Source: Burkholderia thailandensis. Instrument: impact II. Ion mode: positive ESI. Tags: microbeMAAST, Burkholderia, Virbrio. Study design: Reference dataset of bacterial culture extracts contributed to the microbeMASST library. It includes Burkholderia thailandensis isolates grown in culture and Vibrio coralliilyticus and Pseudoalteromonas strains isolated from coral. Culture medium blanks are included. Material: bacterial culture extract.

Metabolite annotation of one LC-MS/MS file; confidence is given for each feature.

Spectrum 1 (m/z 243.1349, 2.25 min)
70.0656;0.490 C4H8N+
84.0452;0.358 C4H6NO+
84.0815;0.097 C5H10N+
86.0970;0.265 C5H12N+
98.0610;0.077 C5H8NO+
103.0548;0.186 C8H7+
120.0816;1.000 C8H10N+
121.0855;0.083
130.0509;0.193 C5H8NO3+
130.0657;0.124 C9H8N+
130.0869;0.318 C6H12NO2+
147.1144;0.065 C6H15N2O2+
154.0741;0.113
197.1294;0.198 C10H17N2O2+
217.1328;0.104
225.1238;0.121 C11H17N2O3+
228.1039;0.061
Assignment: Ion C11H19N2O4+, likely [M+H]+ of C11H18N2O4; structure open. Estimated probability 0.86.
Ranked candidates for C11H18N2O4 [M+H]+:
- CC(C)CC1NC(=O)C(CCC(=O)O)NC1=O (13%)
- none of these (87%)

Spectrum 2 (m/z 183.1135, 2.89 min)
86.0969;0.328 C5H12N+
99.0574;0.148
112.0639;0.115
115.0550;0.668
122.0840;0.223
125.0725;0.133 C6H9N2O+
127.1243;0.555 C7H15N2+
135.0928;0.439 C8H11N2+
142.0658;0.218
155.1194;1.000 C8H15N2O+
163.0868;0.216
168.0689;0.183
181.0992;0.678
Assignment: Ion C9H15N2O2+, likely [M+H]+ of C9H14N2O2; structure open. Class: Carboxylic acids and derivatives. Estimated probability 0.94.

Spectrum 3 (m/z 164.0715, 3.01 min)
91.0549;0.090 C7H7+
95.0368;0.078
108.0451;0.066 C6H6NO+
118.0656;0.059 C8H8N+
120.0452;0.168 C7H6NO+
121.0529;0.155
122.0604;0.081 C7H8NO+
127.0272;0.053
128.0504;0.069 C9H6N+
136.0783;0.096
146.0612;0.174 C9H8NO+
164.0714;1.000 precursor
Assignment: The ion is C9H10NO2+. Estimated probability 0.93.
